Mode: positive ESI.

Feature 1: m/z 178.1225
Mz:178.122 | intensity:100 | assignment:precursor
Mz:119.049 | intensity:41 | assignment:C8H7O+
Mz:58.066 | intensity:16 | assignment:C3H8N+
Mz:91.054 | intensity:10 | assignment:C7H7+
Mz:118.086 | intensity:8
Mz:172.952 | intensity:7
Mz:56.965 | intensity:5
Mz:175.845 | intensity:2
Mz:59.050 | intensity:2 | assignment:C3H7O+
Mz:174.898 | intensity:2
Assignment: Composition C11H16NO+; not identified further. (p = 1.00). RT = 0.3 min.
Possible structures for C11H16NO [M]+ (probability): 34% (3-formylphenyl)methyl-trimethylazanium, C[N+](C)(C)Cc1cccc(C=O)c1; 27% (2-formylphenyl)methyl-trimethylazanium, C[N+](C)(C)Cc1ccccc1C=O; 16% trimethyl(phenacyl)azanium, C[N+](C)(C)CC(=O)c1ccccc1; 4% (4-formylphenyl)methyl-trimethylazanium, C[N+](C)(C)Cc1ccc(C=O)cc1; 19% not listed

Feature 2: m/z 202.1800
Mz:202.180 | intensity:100 | assignment:precursor
Mz:102.091 | intensity:48 | assignment:C5H12NO+
Mz:62.060 | intensity:17 | assignment:C2H8NO+
Mz:123.117 | intensity:3 | assignment:C9H15+
Mz:85.065 | intensity:3 | assignment:C5H9O+
Mz:146.118 | intensity:2 | assignment:C7H16NO2+
Mz:57.070 | intensity:1
Mz:81.070 | intensity:1 | assignment:C6H9+
Mz:83.086 | intensity:1 | assignment:C6H11+
Mz:84.081 | intensity:1 | assignment:C5H10N+ tetrahydropyridinium (piperidine type)
Assignment: Putatively 4-Hydroxy-1-(2-hydroxyethyl)-2,2,6,6-tetramethylpiperidine (C11H23NO2, [M+H]+): CC1(C)CC(O)CC(C)(C)N1CCO. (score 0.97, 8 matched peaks). RT = 0.3 min

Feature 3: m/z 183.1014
Mz:99.044 | intensity:100 | assignment:C5H7O2+
Mz:183.102 | intensity:40 | assignment:precursor
Mz:155.106 | intensity:22 | assignment:C9H15O2+
Mz:123.080 | intensity:21 | assignment:C8H11O+
Mz:127.075 | intensity:20 | assignment:C7H11O2+
Mz:165.091 | intensity:19 | assignment:C10H13O2+
Mz:137.096 | intensity:16 | assignment:C9H13O+
Mz:125.059 | intensity:13 | assignment:C7H9O2+
Mz:113.964 | intensity:13
Mz:95.085 | intensity:10 | assignment:C7H11+
Mz:147.080 | intensity:7 | assignment:C10H11O+
Mz:97.065 | intensity:5 | assignment:C6H9O+
Mz:93.070 | intensity:5 | assignment:C7H9+
Mz:71.049 | intensity:5 | assignment:C4H7O+
Mz:159.969 | intensity:5
Mz:131.974 | intensity:4
Mz:159.985 | intensity:4
Assignment: Composition C10H15O3+; not identified further. (p = 1.00). RT = 1.3 min

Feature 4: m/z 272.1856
Mz:58.066 | intensity:100 | assignment:C3H8N+
Mz:272.185 | intensity:82 | assignment:precursor
Mz:123.117 | intensity:26 | assignment:C9H15+
Mz:140.143 | intensity:10 | assignment:C9H18N+
Mz:81.070 | intensity:10 | assignment:C6H9+
Mz:84.081 | intensity:7 | assignment:C5H10N+
Mz:115.039 | intensity:6 | assignment:C5H7O3+
Mz:73.973 | intensity:3
Mz:59.991 | intensity:3
Assignment: Ion C14H26NO4+, likely [M+H]+ of C14H25NO4; structure open. Likely class: Fatty Acyls. (p = 0.98). RT = 2.2 min.
Possible structures for C14H25NO4 [M+H]+ (probability): 25% COC(=O)CCC(=O)OC1CC(C)(C)NC(C)(C)C1; 23% CC1(C)CC(OC(=O)CCCC(=O)O)CC(C)(C)N1; 4% CC(CC(=O)OC1CC(C)(C)NC(C)(C)C1)C(=O)O; 48% not listed

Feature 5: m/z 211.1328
Mz:99.044 | intensity:100 | assignment:C5H7O2+
Mz:95.049 | intensity:27 | assignment:C6H7O+
Mz:109.065 | intensity:26 | assignment:C7H9O+
Mz:169.122 | intensity:24 | assignment:C10H17O2+
Mz:71.049 | intensity:19 | assignment:C4H7O+
Mz:151.112 | intensity:13 | assignment:C10H15O+
Mz:135.080 | intensity:13 | assignment:C9H11O+
Mz:84.960 | intensity:11
Mz:133.101 | intensity:9 | assignment:C10H13+
Mz:153.091 | intensity:7 | assignment:C9H13O2+
Mz:107.086 | intensity:7 | assignment:C8H11+
Mz:130.049 | intensity:6
Mz:53.928 | intensity:5
Assignment: Composition C12H19O3+; not identified further. (p = 1.00). RT = 2.2 min

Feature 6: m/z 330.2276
Mz:116.107 | intensity:100 | assignment:C6H14NO+
Mz:330.227 | intensity:33 | assignment:precursor
Mz:123.117 | intensity:17 | assignment:C9H15+
Mz:81.070 | intensity:10 | assignment:C6H9+
Mz:76.076 | intensity:7 | assignment:C3H10NO+
Mz:115.039 | intensity:6 | assignment:C5H7O3+
Mz:142.122 | intensity:6 | assignment:C8H16NO+
Mz:84.081 | intensity:4 | assignment:C5H10N+
Mz:79.049 | intensity:3
Assignment: Ion C17H32NO5+, likely [M+H]+ of C17H31NO5; structure open. Likely class: Fatty Acyls. (p = 0.97). RT = 2.5 min.
Possible structures for C17H31NO5 [M+H]+ (probability): 9% COCCN1C(C)(C)CC(OC(=O)CCCC(=O)O)CC1(C)C (in silico); 6% COCCN1C(C)(C)CC(OC(=O)CCC(=O)OC)CC1(C)C (in silico); 85% not listed

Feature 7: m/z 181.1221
Mz:163.112 | intensity:100 | assignment:C11H15O+
Mz:125.060 | intensity:43 | assignment:C7H9O2+
Mz:181.122 | intensity:38 | assignment:precursor
Mz:83.049 | intensity:17 | assignment:C5H7O+
Mz:57.070 | intensity:13 | assignment:C4H9+
Mz:121.101 | intensity:12 | assignment:C9H13+
Mz:97.065 | intensity:8 | assignment:C6H9O+
Mz:145.101 | intensity:7 | assignment:C11H13+
Mz:95.049 | intensity:6 | assignment:C6H7O+
Mz:107.085 | intensity:6 | assignment:C8H11+
Mz:93.070 | intensity:6 | assignment:C7H9+
Mz:135.117 | intensity:6 | assignment:C10H15+
Mz:105.070 | intensity:3
Mz:123.080 | intensity:2
Assignment: Ion C11H17O2+, likely [M+H]+ of C11H16O2; structure open. (p = 0.95). RT = 2.6 min.
Possible structures for C11H16O2 [M+H]+ (probability): 6% 3-methyl-1-(7-oxabicyclo[2.2.1]heptan-2-yl)but-2-en-1-one, CC(C)=CC(=O)C1CC2CCC1O2; 6% 2,2-dimethyl-5,6,7,8-tetrahydro-3H-chromen-4-one, CC1(C)CC(=O)C2=C(CCCC2)O1; 3% CC(C)=CC(=O)CC1CCCC1=O (in silico); 85% not listed

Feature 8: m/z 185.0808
Mz:153.055 | intensity:100 | assignment:C8H9O3+
Mz:125.060 | intensity:51 | assignment:C7H9O2+
Mz:185.081 | intensity:36 | assignment:precursor
Mz:154.062 | intensity:29 | assignment:C8H10O3+•
Mz:110.036 | intensity:9
Mz:170.058 | intensity:7
Mz:139.039 | intensity:6 | assignment:C7H7O3+
Mz:84.960 | intensity:4
Mz:155.070 | intensity:3 | assignment:C8H11O3+
Mz:127.039 | intensity:3 | assignment:C6H7O3+
Mz:111.044 | intensity:2 | assignment:C6H7O2+
Mz:95.012 | intensity:2
Mz:65.945 | intensity:2
Mz:159.051 | intensity:1
Mz:135.922 | intensity:1
Assignment: 3,4,5-Trimethoxyphenol, C9H12O4, [M+H]+, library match (level 2). SMILES COc1cc(O)cc(OC)c1OC. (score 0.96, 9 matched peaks). RT = 2.7 min

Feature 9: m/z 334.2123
Mz:164.107 | intensity:100 | assignment:C10H14NO+
Mz:124.076 | intensity:80 | assignment:C7H10NO+
Mz:209.128 | intensity:28 | assignment:C11H17N2O2+
Mz:249.159 | intensity:21 | assignment:C14H21N2O2+
Mz:98.060 | intensity:17 | assignment:C5H8NO+
Mz:86.060 | intensity:9 | assignment:C4H8NO+
Mz:163.199 | intensity:3
Mz:88.971 | intensity:3
Mz:54.048 | intensity:3
Mz:66.050 | intensity:3
Assignment: Ion C18H28N3O3+, likely [M+H]+ of C18H27N3O3; structure open. (p = 0.92). RT = 2.8 min.
Possible structures for C18H27N3O3 [M+H]+ (probability): 7% O=C1CCCN1C=CCC(CCN1CCCC1=O)N1CCCC1=O (in silico); 3% O=C1CCCN1C1CC(N2CCCC2=O)CC(N2CCCC2=O)C1 (in silico); 90% not listed

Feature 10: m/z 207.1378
Mz:149.096 | intensity:100 | assignment:C10H13O+
Mz:207.138 | intensity:25 | assignment:precursor
Mz:189.127 | intensity:11 | assignment:C13H17O+
Mz:131.085 | intensity:9 | assignment:C10H11+
Mz:147.117 | intensity:8 | assignment:C11H15+
Mz:166.036 | intensity:8
Mz:83.049 | intensity:8 | assignment:C5H7O+
Mz:121.101 | intensity:7 | assignment:C9H13+
Mz:99.044 | intensity:6 | assignment:C5H7O2+
Mz:133.101 | intensity:6 | assignment:C10H13+
Mz:107.086 | intensity:4 | assignment:C8H11+
Mz:147.081 | intensity:4 | assignment:C10H11O+
Mz:105.070 | intensity:4 | assignment:C8H9+
Mz:165.127 | intensity:4
Mz:161.133 | intensity:3
Mz:123.081 | intensity:3
Mz:69.034 | intensity:3
Mz:93.070 | intensity:3
Mz:116.858 | intensity:2
Mz:81.070 | intensity:2
Assignment: Composition C13H19O2+; not identified further. (p = 0.99). RT = 2.9 min

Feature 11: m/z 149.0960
Mz:105.033 | intensity:100 | assignment:C7H5O+
Mz:149.096 | intensity:66 | assignment:precursor
Mz:121.029 | intensity:16
Mz:107.049 | intensity:12 | assignment:C7H7O+
Mz:93.070 | intensity:8 | assignment:C7H9+
Mz:131.085 | intensity:7 | assignment:C10H11+
Mz:130.966 | intensity:7
Mz:125.961 | intensity:6
Mz:65.039 | intensity:5 | assignment:C5H5+
Mz:91.054 | intensity:5 | assignment:C7H7+
Mz:107.086 | intensity:4 | assignment:C8H11+
Mz:105.070 | intensity:4 | assignment:C8H9+
Mz:121.101 | intensity:4
Mz:69.034 | intensity:4
Mz:79.054 | intensity:4
Mz:107.950 | intensity:4
Mz:95.049 | intensity:4
Mz:121.065 | intensity:4
Mz:121.036 | intensity:3
Mz:55.018 | intensity:3
Mz:89.940 | intensity:2
Mz:108.909 | intensity:2
Mz:117.838 | intensity:2
Mz:79.084 | intensity:2
Assignment: Composition C10H13O+; not identified further. (p = 1.00). RT = 2.9 min

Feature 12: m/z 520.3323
Mz:89.060 | intensity:100 | assignment:C4H9O2+
Mz:133.086 | intensity:58 | assignment:C6H13O3+
Mz:177.112 | intensity:16 | assignment:C8H17O4+
Mz:87.044 | intensity:8 | assignment:C4H7O2+
Mz:503.307 | intensity:6
Mz:131.070 | intensity:4 | assignment:C6H11O3+
Mz:175.096 | intensity:3 | assignment:C8H15O4+
Mz:89.086 | intensity:2
Mz:429.167 | intensity:2
Mz:483.405 | intensity:2
Mz:144.010 | intensity:2
Mz:196.152 | intensity:2
Mz:56.923 | intensity:2
Mz:51.922 | intensity:2
Mz:51.900 | intensity:2
Assignment: Putatively undecaethylene glycol (C22H46O12, [M+NH4]+): OCCOCCOCCOCCOCCOCCOCCOCCOCCOCCOCCO. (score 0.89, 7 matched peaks). RT = 2.9 min

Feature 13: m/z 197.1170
Mz:179.106 | intensity:100 | assignment:C11H15O2+
Mz:197.117 | intensity:85 | assignment:precursor
Mz:135.117 | intensity:57 | assignment:C10H15+
Mz:133.101 | intensity:44 | assignment:C10H13+
Mz:107.085 | intensity:40 | assignment:C8H11+
Mz:161.096 | intensity:29 | assignment:C11H13O+
Mz:93.070 | intensity:12 | assignment:C7H9+
Mz:105.070 | intensity:8 | assignment:C8H9+
Mz:151.112 | intensity:5 | assignment:C10H15O+
Mz:137.096 | intensity:5 | assignment:C9H13O+
Mz:121.064 | intensity:4 | assignment:C8H9O+
Mz:91.054 | intensity:4 | assignment:C7H7+
Mz:109.101 | intensity:4 | assignment:C8H13+
Mz:119.085 | intensity:4 | assignment:C9H11+
Mz:95.049 | intensity:3 | assignment:C6H7O+
Mz:109.065 | intensity:2 | assignment:C7H9O+
Mz:123.117 | intensity:2 | assignment:C9H15+
Mz:137.060 | intensity:2 | assignment:C8H9O2+
Mz:81.070 | intensity:2 | assignment:C6H9+
Mz:123.044 | intensity:1 | assignment:C7H7O2+
Mz:95.085 | intensity:1 | assignment:C7H11+
Mz:59.049 | intensity:1
Assignment: [M+H]+ of Loliolide (C11H16O3); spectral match. CC1(C)CC(O)CC2(C)OC(=O)C=C12. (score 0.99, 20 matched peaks). RT = 2.9 min

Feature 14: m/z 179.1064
Mz:179.107 | intensity:100 | assignment:precursor
Mz:133.101 | intensity:42 | assignment:C10H13+
Mz:107.085 | intensity:23 | assignment:C8H11+
Mz:161.096 | intensity:18 | assignment:C11H13O+
Mz:105.070 | intensity:10 | assignment:C8H9+
Mz:93.070 | intensity:9 | assignment:C7H9+
Mz:121.065 | intensity:5 | assignment:C8H9O+
Mz:119.085 | intensity:5 | assignment:C9H11+
Mz:91.054 | intensity:3 | assignment:C7H7+
Mz:137.060 | intensity:3 | assignment:C8H9O2+
Mz:137.096 | intensity:3 | assignment:C9H13O+
Mz:123.044 | intensity:3 | assignment:C7H7O2+
Mz:95.049 | intensity:2 | assignment:C6H7O+
Mz:81.070 | intensity:2 | assignment:C6H9+
Mz:151.111 | intensity:2 | assignment:C10H15O+
Mz:95.085 | intensity:2 | assignment:C7H11+
Mz:135.117 | intensity:2 | assignment:C10H15+
Mz:86.914 | intensity:2
Mz:166.177 | intensity:1
Assignment: Composition C11H15O2+; not identified further. (p = 1.00). RT = 3.0 min

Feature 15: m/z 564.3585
Mz:89.060 | intensity:100 | assignment:C4H9O2+
Mz:133.086 | intensity:60 | assignment:C6H13O3+
Mz:177.112 | intensity:15 | assignment:C8H17O4+
Mz:87.044 | intensity:10 | assignment:C4H7O2+
Mz:107.070 | intensity:4
Mz:131.070 | intensity:4 | assignment:C6H11O3+
Mz:175.096 | intensity:2 | assignment:C8H15O4+
Mz:547.332 | intensity:2 | assignment:C24H51O13+
Mz:221.138 | intensity:2 | assignment:C10H21O5+
Mz:73.065 | intensity:2 | assignment:C4H9O+
Mz:117.091 | intensity:1 | assignment:C6H13O2+
Assignment: Level 2: dodecaethylene glycol | C24H50O13 | [M+NH4]+ | OCCOCCOCCOCCOCCOCCOCCOCCOCCOCCOCCOCCO. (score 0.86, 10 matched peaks). RT = 3.0 min

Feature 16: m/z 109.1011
Mz:67.055 | intensity:100 | assignment:C5H7+
Mz:109.101 | intensity:89 | assignment:precursor
Mz:81.070 | intensity:31 | assignment:C6H9+
Mz:55.055 | intensity:8 | assignment:C4H7+
Mz:79.054 | intensity:5 | assignment:C6H7+
Mz:107.086 | intensity:4
Mz:69.070 | intensity:3
Mz:65.039 | intensity:2
Mz:67.935 | intensity:2
Mz:86.006 | intensity:1
Assignment: Composition C8H13+; not identified further. (p = 1.00). RT = 3.0 min

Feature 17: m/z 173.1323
Mz:173.132 | intensity:100 | assignment:precursor
Mz:131.085 | intensity:44 | assignment:C10H11+
Mz:145.101 | intensity:18 | assignment:C11H13+
Mz:158.109 | intensity:17 | assignment:C12H14+•
Mz:150.014 | intensity:8
Mz:122.019 | intensity:6
Mz:105.070 | intensity:4 | assignment:C8H9+
Mz:144.094 | intensity:4
Mz:143.085 | intensity:4 | assignment:C11H11+
Mz:119.085 | intensity:4 | assignment:C9H11+
Mz:117.070 | intensity:3 | assignment:C9H9+
Mz:133.101 | intensity:2 | assignment:C10H13+
Mz:129.070 | intensity:2 | assignment:C10H9+
Mz:93.070 | intensity:2
Mz:145.858 | intensity:2
Mz:148.018 | intensity:2
Mz:112.064 | intensity:1
Mz:50.925 | intensity:1
Mz:54.081 | intensity:1
Assignment: Composition C13H17+; not identified further. (p = 1.00). RT = 3.0 min

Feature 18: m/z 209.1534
Mz:123.080 | intensity:100 | assignment:C8H11O+
Mz:151.112 | intensity:90 | assignment:C10H15O+
Mz:209.153 | intensity:70 | assignment:precursor
Mz:71.049 | intensity:29 | assignment:C4H7O+
Mz:191.143 | intensity:28 | assignment:C13H19O+
Mz:133.101 | intensity:25 | assignment:C10H13+
Mz:149.132 | intensity:22 | assignment:C11H17+
Mz:167.143 | intensity:19 | assignment:C11H19O+
Mz:99.044 | intensity:18 | assignment:C5H7O2+
Mz:107.085 | intensity:17 | assignment:C8H11+
Mz:173.132 | intensity:16 | assignment:C13H17+
Mz:121.101 | intensity:16 | assignment:C9H13+
Mz:109.101 | intensity:15 | assignment:C8H13+
Mz:95.085 | intensity:14 | assignment:C7H11+
Mz:99.080 | intensity:13 | assignment:C6H11O+
Mz:93.070 | intensity:13 | assignment:C7H9+
Mz:69.034 | intensity:9 | assignment:C4H5O+
Mz:109.065 | intensity:9 | assignment:C7H9O+
Mz:119.085 | intensity:9 | assignment:C9H11+
Mz:85.065 | intensity:8 | assignment:C5H9O+
Mz:131.085 | intensity:8 | assignment:C10H11+
Mz:81.070 | intensity:8 | assignment:C6H9+
Mz:123.117 | intensity:8 | assignment:C9H15+
Mz:105.070 | intensity:7 | assignment:C8H9+
Mz:111.080 | intensity:7 | assignment:C7H11O+
Mz:135.117 | intensity:6 | assignment:C10H15+
Mz:135.080 | intensity:6 | assignment:C9H11O+
Mz:153.091 | intensity:5 | assignment:C9H13O2+
Mz:137.096 | intensity:5 | assignment:C9H13O+
Mz:149.096 | intensity:4
Mz:127.112 | intensity:4
Mz:163.149 | intensity:3
Mz:69.070 | intensity:3
Mz:97.065 | intensity:3
Mz:139.111 | intensity:3
Mz:147.116 | intensity:3
Assignment: Composition C13H21O2+; not identified further. (p = 1.00). RT = 3.0 min.
Possible structures for C13H20O2 [M+H]+ (probability): 41% CC(=O)C=CC12OC1(C)CCCC2(C)C; 4% 6,10-dimethylundeca-3,5-diene-2,9-dione, CC(=O)C=CC=C(C)CCC(=O)C(C)C; 55% not listed

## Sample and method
Acquired on: Q Exactive
Sample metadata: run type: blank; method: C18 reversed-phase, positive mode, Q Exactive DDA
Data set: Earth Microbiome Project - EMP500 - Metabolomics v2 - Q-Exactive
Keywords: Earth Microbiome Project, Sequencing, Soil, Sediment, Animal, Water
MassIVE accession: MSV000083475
